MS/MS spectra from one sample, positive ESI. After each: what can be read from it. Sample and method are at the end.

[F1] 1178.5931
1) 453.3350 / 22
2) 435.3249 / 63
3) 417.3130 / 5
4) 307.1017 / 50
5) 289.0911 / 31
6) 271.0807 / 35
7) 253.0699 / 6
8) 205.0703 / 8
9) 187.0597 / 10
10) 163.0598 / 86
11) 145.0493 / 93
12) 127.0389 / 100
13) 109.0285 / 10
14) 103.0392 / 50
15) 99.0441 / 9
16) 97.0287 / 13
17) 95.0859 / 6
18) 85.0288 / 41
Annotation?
Likely formula C56H88O25 ([M+NH4]+, ion C56H92NO25+). Confidence 0.96. Elutes at 312 s.
Peak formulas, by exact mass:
- 453.3350 C30H45O3+
- 435.3249 C30H43O2+
- 307.1017 C12H19O9+
- 289.0911 C12H17O8+
- 271.0807 C12H15O7+
- 253.0699 C12H13O6+
- 205.0703 C8H13O6+
- 187.0597 C8H11O5+
- 163.0598 C6H11O5+
- 145.0493 C6H9O4+
- 127.0389 C6H7O3+
- 109.0285 C6H5O2+
- 103.0392 C4H7O3+
- 99.0441 C5H7O2+
- 97.0287 C5H5O2+
- 95.0859 C7H11+
- 85.0288 C4H5O2+

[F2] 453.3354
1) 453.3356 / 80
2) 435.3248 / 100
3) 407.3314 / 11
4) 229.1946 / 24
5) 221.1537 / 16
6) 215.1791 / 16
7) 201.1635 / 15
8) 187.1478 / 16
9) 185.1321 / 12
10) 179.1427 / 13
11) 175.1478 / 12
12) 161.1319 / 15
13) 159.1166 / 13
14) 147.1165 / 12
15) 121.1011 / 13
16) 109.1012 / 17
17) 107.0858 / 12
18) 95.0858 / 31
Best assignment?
Level 3: related to the [M+H]+ ion of Betulonic acid, C=C(C)C1CCC2(C(=O)O)CCC3(C)C(CCC4C5(C)CCC(=O)C(C)(C)C5CCC43C)C12, with -H2 (-2.0157 Da). Ion C30H45O3+, neutral C30H44O3. The scaffold is a hypothesis. Possibly an in-source product of F1. Elutes at 312 s.
Peak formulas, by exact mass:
- 453.3356 C30H45O3+ (precursor)
- 435.3248 C30H43O2+ loss of H2O
- 407.3314 C29H43O+ loss of CH2O2
- 215.1791 C16H23+
- 201.1635 C15H21+
- 187.1478 C14H19+
- 185.1321 C14H17+
- 175.1478 C13H19+
- 161.1319 C12H17+
- 159.1166 C12H15+
- 147.1165 C11H15+
- 121.1011 C9H13+
- 109.1012 C8H13+
- 107.0858 C8H11+
- 95.0858 C7H11+

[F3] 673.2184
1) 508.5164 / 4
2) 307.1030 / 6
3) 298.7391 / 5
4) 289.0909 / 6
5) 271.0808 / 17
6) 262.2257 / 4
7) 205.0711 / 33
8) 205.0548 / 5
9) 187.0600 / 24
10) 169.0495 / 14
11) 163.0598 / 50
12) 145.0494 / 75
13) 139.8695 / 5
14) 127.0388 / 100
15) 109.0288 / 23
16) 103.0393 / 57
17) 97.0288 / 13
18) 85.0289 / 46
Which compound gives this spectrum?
The ion is C26H41O20+. Confidence 0.98. Elutes at 316 s.
Peak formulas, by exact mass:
- 307.1030 C12H19O9+
- 289.0909 C12H17O8+
- 271.0808 C12H15O7+
- 205.0711 C8H13O6+
- 187.0600 C8H11O5+
- 169.0495 C8H9O4+
- 163.0598 C6H11O5+
- 145.0494 C6H9O4+
- 127.0388 C6H7O3+
- 109.0288 C6H5O2+
- 103.0393 C4H7O3+
- 97.0288 C5H5O2+
- 85.0289 C4H5O2+

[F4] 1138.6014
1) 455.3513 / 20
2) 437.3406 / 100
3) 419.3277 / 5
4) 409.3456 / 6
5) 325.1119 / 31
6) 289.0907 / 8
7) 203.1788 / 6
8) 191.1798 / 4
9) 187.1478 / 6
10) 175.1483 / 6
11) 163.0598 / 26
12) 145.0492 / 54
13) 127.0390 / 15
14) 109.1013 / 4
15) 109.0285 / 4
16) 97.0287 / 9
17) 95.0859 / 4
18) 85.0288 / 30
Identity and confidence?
Likely formula C54H88O24 ([M+NH4]+, ion C54H92NO24+). Class: Prenol lipids. Confidence 0.95. Elutes at 319 s.
Peak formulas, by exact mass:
- 455.3513 C30H47O3+
- 437.3406 C30H45O2+
- 409.3456 C29H45O+
- 325.1119 C12H21O10+
- 289.0907 C12H17O8+
- 203.1788 C15H23+
- 191.1798 C14H23+
- 187.1478 C14H19+
- 175.1483 C13H19+
- 163.0598 C6H11O5+
- 145.0492 C6H9O4+
- 127.0390 C6H7O3+
- 109.1013 C8H13+
- 109.0285 C6H5O2+
- 97.0287 C5H5O2+
- 95.0859 C7H11+
- 85.0288 C4H5O2+

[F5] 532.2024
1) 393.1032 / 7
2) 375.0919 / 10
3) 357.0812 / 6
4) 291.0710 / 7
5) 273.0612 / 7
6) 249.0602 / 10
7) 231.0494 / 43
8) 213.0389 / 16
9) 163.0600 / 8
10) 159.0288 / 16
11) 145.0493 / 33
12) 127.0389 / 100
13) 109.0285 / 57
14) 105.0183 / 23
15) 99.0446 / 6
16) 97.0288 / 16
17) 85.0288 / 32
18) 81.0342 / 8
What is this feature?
Likely formula C23H30O13 ([M+NH4]+, ion C23H34NO13+). Confidence 0.99. Elutes at 322 s.
Peak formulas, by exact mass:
- 393.1032 C15H21O12+
- 375.0919 C15H19O11+
- 357.0812 C15H17O10+
- 291.0710 C11H15O9+
- 273.0612 C11H13O8+
- 249.0602 C9H13O8+
- 231.0494 C9H11O7+
- 213.0389 C9H9O6+
- 163.0600 C6H11O5+
- 159.0288 C6H7O5+
- 145.0493 C6H9O4+
- 127.0389 C6H7O3+
- 109.0285 C6H5O2+
- 105.0183 C3H5O4+
- 99.0446 C5H7O2+
- 97.0288 C5H5O2+
- 85.0288 C4H5O2+
- 81.0342 C5H5O+

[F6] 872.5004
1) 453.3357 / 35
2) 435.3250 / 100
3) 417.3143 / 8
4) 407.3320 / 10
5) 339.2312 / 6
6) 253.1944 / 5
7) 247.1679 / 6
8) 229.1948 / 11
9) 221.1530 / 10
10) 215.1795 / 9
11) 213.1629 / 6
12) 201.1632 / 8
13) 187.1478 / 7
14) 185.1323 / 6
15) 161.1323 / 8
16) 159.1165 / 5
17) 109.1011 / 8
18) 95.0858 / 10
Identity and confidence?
Likely formula C44H70O16 ([M+NH4]+, ion C44H74NO16+). Confidence 0.96. Elutes at 324 s.
Peak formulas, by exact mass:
- 453.3357 C30H45O3+
- 435.3250 C30H43O2+
- 417.3143 C30H41O+
- 407.3320 C29H43O+
- 339.2312 C23H31O2+
- 253.1944 C19H25+
- 229.1948 C17H25+
- 221.1530 C14H21O2+
- 215.1795 C16H23+
- 213.1629 C16H21+
- 201.1632 C15H21+
- 187.1478 C14H19+
- 185.1323 C14H17+
- 161.1323 C12H17+
- 159.1165 C12H15+
- 109.1011 C8H13+
- 95.0858 C7H11+

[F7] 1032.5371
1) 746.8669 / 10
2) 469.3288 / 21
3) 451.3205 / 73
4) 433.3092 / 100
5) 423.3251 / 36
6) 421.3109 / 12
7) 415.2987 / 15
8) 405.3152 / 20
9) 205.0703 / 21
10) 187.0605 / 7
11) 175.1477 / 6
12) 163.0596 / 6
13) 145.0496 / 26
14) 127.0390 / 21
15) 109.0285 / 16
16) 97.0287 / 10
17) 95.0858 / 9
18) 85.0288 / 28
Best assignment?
Likely formula C50H78O21 ([M+NH4]+, ion C50H82NO21+). Confidence 0.94. Elutes at 325 s.
Peak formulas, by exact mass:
- 451.3205 C30H43O3+
- 433.3092 C30H41O2+
- 423.3251 C29H43O2+
- 421.3109 C29H41O2+
- 415.2987 C30H39O+
- 405.3152 C29H41O+
- 205.0703 C8H13O6+
- 187.0605 C8H11O5+
- 175.1477 C13H19+
- 163.0596 C6H11O5+
- 145.0496 C6H9O4+
- 127.0390 C6H7O3+
- 109.0285 C6H5O2+
- 97.0287 C5H5O2+
- 95.0858 C7H11+
- 85.0288 C4H5O2+

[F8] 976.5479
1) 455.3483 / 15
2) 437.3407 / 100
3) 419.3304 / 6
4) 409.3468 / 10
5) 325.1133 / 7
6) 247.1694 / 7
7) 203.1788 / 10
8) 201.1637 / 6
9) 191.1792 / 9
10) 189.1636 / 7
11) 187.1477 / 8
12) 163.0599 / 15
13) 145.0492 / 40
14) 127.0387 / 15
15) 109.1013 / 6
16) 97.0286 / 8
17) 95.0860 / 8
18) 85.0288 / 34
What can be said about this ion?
Likely formula C48H78O19 ([M+NH4]+, ion C48H82NO19+). Class: Prenol lipids. Confidence 0.96. Elutes at 330 s.
Peak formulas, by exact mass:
- 437.3407 C30H45O2+
- 419.3304 C30H43O+
- 409.3468 C29H45O+
- 325.1133 C12H21O10+
- 247.1694 C16H23O2+
- 203.1788 C15H23+
- 201.1637 C15H21+
- 191.1792 C14H23+
- 189.1636 C14H21+
- 187.1477 C14H19+
- 163.0599 C6H11O5+
- 145.0492 C6H9O4+
- 127.0387 C6H7O3+
- 109.1013 C8H13+
- 97.0286 C5H5O2+
- 95.0860 C7H11+
- 85.0288 C4H5O2+

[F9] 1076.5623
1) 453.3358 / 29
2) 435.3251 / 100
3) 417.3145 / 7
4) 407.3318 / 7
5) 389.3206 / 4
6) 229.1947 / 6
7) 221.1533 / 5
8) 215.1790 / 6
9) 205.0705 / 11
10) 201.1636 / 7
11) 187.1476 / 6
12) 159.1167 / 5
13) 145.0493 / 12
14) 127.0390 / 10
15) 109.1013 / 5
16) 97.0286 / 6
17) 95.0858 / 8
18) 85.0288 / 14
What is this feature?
Likely formula C52H82O22 ([M+NH4]+, ion C52H86NO22+). Confidence 0.99. Elutes at 331 s.
Peak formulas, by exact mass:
- 453.3358 C30H45O3+
- 435.3251 C30H43O2+
- 417.3145 C30H41O+
- 407.3318 C29H43O+
- 389.3206 C29H41+
- 229.1947 C17H25+
- 221.1533 C14H21O2+
- 215.1790 C16H23+
- 205.0705 C8H13O6+
- 201.1636 C15H21+
- 187.1476 C14H19+
- 159.1167 C12H15+
- 145.0493 C6H9O4+
- 127.0390 C6H7O3+
- 109.1013 C8H13+
- 97.0286 C5H5O2+
- 95.0858 C7H11+
- 85.0288 C4H5O2+

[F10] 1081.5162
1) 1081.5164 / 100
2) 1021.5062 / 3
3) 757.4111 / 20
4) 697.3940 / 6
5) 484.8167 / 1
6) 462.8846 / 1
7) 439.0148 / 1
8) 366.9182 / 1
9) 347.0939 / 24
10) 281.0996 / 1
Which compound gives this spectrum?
Likely formula C52H82O22 ([M+Na]+, ion C52H82NaO22+). Class: Prenol lipids. Confidence 0.92. Elutes at 332 s.
Peak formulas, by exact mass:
- 1081.5164 C52H82NaO22+ (precursor)
- 757.4111 C40H62NaO12+
- 347.0939 C12H20NaO10+

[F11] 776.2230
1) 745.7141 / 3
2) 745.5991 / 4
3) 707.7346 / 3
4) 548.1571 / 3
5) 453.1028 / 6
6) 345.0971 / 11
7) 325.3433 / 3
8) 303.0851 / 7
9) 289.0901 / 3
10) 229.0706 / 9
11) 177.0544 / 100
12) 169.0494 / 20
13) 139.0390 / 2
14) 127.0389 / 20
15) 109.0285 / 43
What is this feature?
Unassigned. Elutes at 332 s.

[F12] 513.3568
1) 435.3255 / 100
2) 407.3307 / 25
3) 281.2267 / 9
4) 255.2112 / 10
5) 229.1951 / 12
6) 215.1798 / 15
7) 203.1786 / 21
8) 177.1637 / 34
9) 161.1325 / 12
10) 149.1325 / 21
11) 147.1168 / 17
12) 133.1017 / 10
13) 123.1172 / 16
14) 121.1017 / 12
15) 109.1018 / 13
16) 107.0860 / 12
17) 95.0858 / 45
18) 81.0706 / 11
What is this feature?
The ion is C32H49O5+. Confidence 1.00. Elutes at 332 s.
Peak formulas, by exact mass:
- 435.3255 C30H43O2+ loss of C2H6O3
- 407.3307 C29H43O+
- 281.2267 C21H29+
- 255.2112 C19H27+
- 229.1951 C17H25+
- 215.1798 C16H23+
- 203.1786 C15H23+
- 177.1637 C13H21+
- 161.1325 C12H17+
- 149.1325 C11H17+
- 147.1168 C11H15+
- 133.1017 C10H13+
- 123.1172 C9H15+
- 121.1017 C9H13+
- 109.1018 C8H13+
- 107.0860 C8H11+
- 95.0858 C7H11+
- 81.0706 C6H9+

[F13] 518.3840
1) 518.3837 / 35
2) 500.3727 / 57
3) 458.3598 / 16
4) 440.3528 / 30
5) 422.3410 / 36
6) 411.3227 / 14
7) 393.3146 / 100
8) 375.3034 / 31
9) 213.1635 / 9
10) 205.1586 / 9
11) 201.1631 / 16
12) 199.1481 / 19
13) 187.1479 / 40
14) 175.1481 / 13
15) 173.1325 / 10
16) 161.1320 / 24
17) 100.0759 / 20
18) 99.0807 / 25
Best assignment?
The ion is C31H52NO5+. Confidence 1.00. Elutes at 336 s.
Peak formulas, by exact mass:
- 518.3837 C31H52NO5+ (precursor)
- 500.3727 C31H50NO4+ loss of H2O
- 440.3528 C29H46NO2+ loss of C2H6O3
- 422.3410 C29H44NO+ loss of C2H8O4
- 393.3146 C28H41O+
- 375.3034 C28H39+
- 213.1635 C16H21+
- 205.1586 C14H21O+
- 201.1631 C15H21+
- 199.1481 C15H19+
- 187.1479 C14H19+
- 175.1481 C13H19+
- 173.1325 C13H17+
- 161.1320 C12H17+
- 100.0759 C5H10NO+
- 99.0807 C6H11O+

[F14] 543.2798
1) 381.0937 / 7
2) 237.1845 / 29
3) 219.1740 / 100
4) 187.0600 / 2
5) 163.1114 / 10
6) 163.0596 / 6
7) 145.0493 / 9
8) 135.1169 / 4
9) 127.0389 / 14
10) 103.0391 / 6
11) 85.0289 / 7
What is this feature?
The ion is C27H43O11+. Confidence 0.99. Elutes at 336 s.
Peak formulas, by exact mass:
- 237.1845 C15H25O2+
- 219.1740 C15H23O+
- 163.1114 C11H15O+
- 163.0596 C6H11O5+
- 145.0493 C6H9O4+
- 127.0389 C6H7O3+
- 103.0391 C4H7O3+
- 85.0289 C4H5O2+
Possible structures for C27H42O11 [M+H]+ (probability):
- CC1=C2CC(C(C)(C)OC3OC(COC(=O)CC(C)(O)CC(=O)O)C(O)C(O)C3O)CCC(C)C2CC1=O (in silico), p=5%
- CC1=CC(=O)CC(C)C12CCC(C(C)(C)OC1OC(COC(=O)CC(C)(O)CC(=O)O)C(O)C(O)C1O)C2 (in silico), p=5%
- not listed, p=90%

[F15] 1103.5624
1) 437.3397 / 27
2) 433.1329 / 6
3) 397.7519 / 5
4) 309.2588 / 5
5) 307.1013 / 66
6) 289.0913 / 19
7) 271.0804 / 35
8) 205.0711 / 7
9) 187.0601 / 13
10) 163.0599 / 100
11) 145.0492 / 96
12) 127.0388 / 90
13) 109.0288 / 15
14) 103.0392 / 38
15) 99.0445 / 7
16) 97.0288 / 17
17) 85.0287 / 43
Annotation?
The ion is C54H87O23+. Class: Prenol lipids. Confidence 0.99. Elutes at 337 s.
Peak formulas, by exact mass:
- 437.3397 C30H45O2+
- 433.1329 C18H25O12+
- 309.2588 C23H33+
- 307.1013 C12H19O9+
- 289.0913 C12H17O8+
- 271.0804 C12H15O7+
- 205.0711 C8H13O6+
- 187.0601 C8H11O5+
- 163.0599 C6H11O5+
- 145.0492 C6H9O4+
- 127.0388 C6H7O3+
- 109.0288 C6H5O2+
- 103.0392 C4H7O3+
- 99.0445 C5H7O2+
- 97.0288 C5H5O2+
- 85.0287 C4H5O2+

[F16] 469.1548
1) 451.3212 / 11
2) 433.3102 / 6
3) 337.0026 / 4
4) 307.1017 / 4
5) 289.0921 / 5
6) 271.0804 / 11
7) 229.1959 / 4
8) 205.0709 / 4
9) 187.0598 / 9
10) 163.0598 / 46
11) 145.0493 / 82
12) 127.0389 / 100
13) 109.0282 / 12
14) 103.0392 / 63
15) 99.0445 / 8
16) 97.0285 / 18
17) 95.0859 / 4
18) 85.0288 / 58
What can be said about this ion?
The ion is C18H29O14+. Confidence 0.98. Elutes at 337 s.
Peak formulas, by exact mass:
- 307.1017 C12H19O9+
- 289.0921 C12H17O8+
- 271.0804 C12H15O7+
- 205.0709 C8H13O6+
- 187.0598 C8H11O5+
- 163.0598 C6H11O5+
- 145.0493 C6H9O4+
- 127.0389 C6H7O3+
- 109.0282 C6H5O2+
- 103.0392 C4H7O3+
- 99.0445 C5H7O2+
- 97.0285 C5H5O2+
- 85.0288 C4H5O2+

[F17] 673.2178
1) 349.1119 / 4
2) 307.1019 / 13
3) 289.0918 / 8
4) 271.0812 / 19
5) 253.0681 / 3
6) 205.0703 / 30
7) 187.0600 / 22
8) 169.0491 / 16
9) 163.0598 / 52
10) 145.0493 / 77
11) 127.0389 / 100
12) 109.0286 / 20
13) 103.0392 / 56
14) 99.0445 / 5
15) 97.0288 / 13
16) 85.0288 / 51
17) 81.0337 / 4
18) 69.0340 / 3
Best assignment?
The ion is C26H41O20+. Confidence 0.98. Elutes at 338 s.
Peak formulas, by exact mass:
- 307.1019 C12H19O9+
- 289.0918 C12H17O8+
- 271.0812 C12H15O7+
- 205.0703 C8H13O6+
- 187.0600 C8H11O5+
- 169.0491 C8H9O4+
- 163.0598 C6H11O5+
- 145.0493 C6H9O4+
- 127.0389 C6H7O3+
- 109.0286 C6H5O2+
- 103.0392 C4H7O3+
- 99.0445 C5H7O2+
- 97.0288 C5H5O2+
- 85.0288 C4H5O2+

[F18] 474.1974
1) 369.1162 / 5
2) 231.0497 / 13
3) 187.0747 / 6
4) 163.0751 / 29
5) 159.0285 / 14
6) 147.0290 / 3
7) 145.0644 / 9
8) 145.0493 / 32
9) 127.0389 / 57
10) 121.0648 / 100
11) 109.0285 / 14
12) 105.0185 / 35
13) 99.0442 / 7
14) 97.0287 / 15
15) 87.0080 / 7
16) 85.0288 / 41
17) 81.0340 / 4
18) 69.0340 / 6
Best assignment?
Likely formula C21H28O11 ([M+NH4]+, ion C21H32NO11+). Confidence 0.97. Elutes at 343 s.
Peak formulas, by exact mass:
- 231.0497 C9H11O7+
- 187.0747 C12H11O2+
- 163.0751 C10H11O2+
- 159.0285 C6H7O5+
- 145.0644 C10H9O+
- 145.0493 C6H9O4+
- 127.0389 C6H7O3+
- 121.0648 C8H9O+
- 109.0285 C6H5O2+
- 105.0185 C3H5O4+
- 99.0442 C5H7O2+
- 97.0287 C5H5O2+
- 87.0080 C3H3O3+
- 85.0288 C4H5O2+
- 81.0340 C5H5O+
- 69.0340 C4H5O+

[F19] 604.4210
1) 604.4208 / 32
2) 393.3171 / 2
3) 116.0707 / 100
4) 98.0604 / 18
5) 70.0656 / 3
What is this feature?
The ion is C35H58NO7+. Confidence 0.96. Elutes at 344 s.
Peak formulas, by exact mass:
- 604.4208 C35H58NO7+ (precursor)
- 116.0707 C5H10NO2+
- 98.0604 C5H8NO+

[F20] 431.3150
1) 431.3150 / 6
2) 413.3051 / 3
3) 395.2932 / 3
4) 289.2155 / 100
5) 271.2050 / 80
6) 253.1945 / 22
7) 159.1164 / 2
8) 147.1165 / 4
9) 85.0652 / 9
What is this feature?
Level 3: related to the [M+H]+ ion of Chlorogenin, CC1CCC2(OC1)OC1CC3C4CC(O)C5CC(O)CCC5(C)C4CCC3(C)C1C2C, with -H2 (-2.0157 Da). Likely C27H42O4, observed as [M+H]+. Suggests two fewer hydrogens (one more ring or double bond). The link is tentative. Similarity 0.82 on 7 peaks. Elutes at 347 s.
Peak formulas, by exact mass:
- 431.3150 C27H43O4+ (precursor)
- 413.3051 C27H41O3+ loss of H2O
- 395.2932 C27H39O2+ loss of 2 H2O
- 289.2155 C19H29O2+
- 271.2050 C19H27O+
- 253.1945 C19H25+
- 159.1164 C12H15+

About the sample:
Source: Hechtia texensis
MS platform: Orbitrap Fusion
Sample: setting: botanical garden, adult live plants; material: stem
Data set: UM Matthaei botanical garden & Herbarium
